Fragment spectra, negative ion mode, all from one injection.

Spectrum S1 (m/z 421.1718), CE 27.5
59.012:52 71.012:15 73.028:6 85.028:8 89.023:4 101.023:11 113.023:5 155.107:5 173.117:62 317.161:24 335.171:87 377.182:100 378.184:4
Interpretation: Likely formula C18H30O11 ([M-H]-, ion C18H29O11-).
Fragment ions: 317.161 C15H25O7-; 335.171 C15H27O8- loss of C3H2O3; 377.182 C17H29O9- loss of CO2

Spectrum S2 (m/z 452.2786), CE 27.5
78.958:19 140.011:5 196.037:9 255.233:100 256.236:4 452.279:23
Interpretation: Level 3: LPE 16:0 | C21H44NO7P | [M-H]-.
Fragment ions: 255.233 C16H31O2-; 452.279 precursor

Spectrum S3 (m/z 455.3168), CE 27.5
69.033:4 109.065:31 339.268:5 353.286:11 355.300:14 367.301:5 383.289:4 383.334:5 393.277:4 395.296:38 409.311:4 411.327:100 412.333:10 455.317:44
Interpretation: The ion is C29H43O4-.
Fragment ions: 353.286 C25H37O-; 355.300 C25H39O-; 367.301 C26H39O- loss of C3H4O3; 395.296 C27H39O2- loss of C2H4O2; 409.311 C28H41O2- loss of CH2O2; 411.327 C28H43O2- loss of CO2; 455.317 precursor

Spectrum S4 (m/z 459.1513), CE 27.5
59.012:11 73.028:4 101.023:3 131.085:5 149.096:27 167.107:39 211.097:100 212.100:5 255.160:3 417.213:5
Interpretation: Likely formula C20H28O12 ([M-H]-, ion C20H27O12-).
Fragment ions: 211.097 C11H15O4-

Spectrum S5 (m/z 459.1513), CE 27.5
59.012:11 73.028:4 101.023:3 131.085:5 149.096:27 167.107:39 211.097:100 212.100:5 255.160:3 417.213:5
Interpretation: Likely formula C20H28O12 ([M-H]-, ion C20H27O12-).
Fragment ions: 211.097 C11H15O4-

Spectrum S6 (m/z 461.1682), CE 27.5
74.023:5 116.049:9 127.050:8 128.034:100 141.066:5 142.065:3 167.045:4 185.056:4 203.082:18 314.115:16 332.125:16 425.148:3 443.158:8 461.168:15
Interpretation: Likely formula C21H26N4O8 ([M-H]-, ion C21H25N4O8-).
Fragment ions: 314.115 C16H16N3O4-; 332.125 C16H18N3O5-; 443.158 C21H23N4O7- loss of H2O; 461.168 precursor
Chance of each structure for C21H26N4O8 [M-H]-: NC(CCC(=O)NC(CCC(=O)NC(Cc1c[nH]c2ccccc12)C(=O)O)C(=O)O)C(=O)O (in silico) 11%; none of these 89%

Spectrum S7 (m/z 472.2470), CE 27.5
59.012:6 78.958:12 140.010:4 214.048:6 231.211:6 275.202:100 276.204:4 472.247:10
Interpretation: Level 3: LPE 18:4 | C23H40NO7P | [M-H]-.
Fragment ions: 231.211 C17H27-; 275.202 C18H27O2-; 472.247 precursor

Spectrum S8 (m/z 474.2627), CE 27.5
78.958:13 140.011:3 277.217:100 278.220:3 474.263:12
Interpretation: lysophosphatidylethanolamine; LPE 18:3; C23H42NO7P; [M-H]-. The chain is known only by its carbons and double bonds.
Fragment ions: 277.217 C18H29O2-; 474.263 precursor

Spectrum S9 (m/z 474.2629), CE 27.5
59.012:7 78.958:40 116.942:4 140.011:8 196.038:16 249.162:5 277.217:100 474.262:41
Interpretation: Lipid: LPE 18:3 (C23H42NO7P, [M-H]-). The chain is known only by its carbons and double bonds.
Fragment ions: 196.038 C5H11NO5P-; 249.162 C12H26O3P-; 277.217 C18H29O2-; 474.262 precursor

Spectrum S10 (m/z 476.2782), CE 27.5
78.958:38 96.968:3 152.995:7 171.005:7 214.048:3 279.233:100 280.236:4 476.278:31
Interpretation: Level 3: LPE 18:2 | C23H44NO7P | [M-H]-.
Fragment ions: 279.233 C18H31O2-; 476.278 precursor

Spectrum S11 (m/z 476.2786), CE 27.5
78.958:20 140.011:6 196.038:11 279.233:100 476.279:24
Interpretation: Fragments are those of a lysophosphatidylethanolamine. Mass fits LPE 18:2, C23H44NO7P, as [M-H]-.
Fragment ions: 196.038 C5H11NO5P-; 279.233 C18H31O2-; 476.279 precursor

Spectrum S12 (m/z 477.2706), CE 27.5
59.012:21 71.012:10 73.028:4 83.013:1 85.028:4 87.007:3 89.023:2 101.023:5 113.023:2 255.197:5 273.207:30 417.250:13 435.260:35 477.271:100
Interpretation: The ion is C23H41O10-.
Fragment ions: 255.197 C15H27O3-; 273.207 C15H29O4-; 417.250 C21H37O8- loss of C2H4O2; 435.260 C21H39O9- loss of C2H2O; 477.271 precursor

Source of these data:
Organism listed for the study: Physcomitrium patens
Acquired on: Q Exactive
Dataset: Reference metabolome of Physcomitrium patens, several tissues, redundant spectra removed
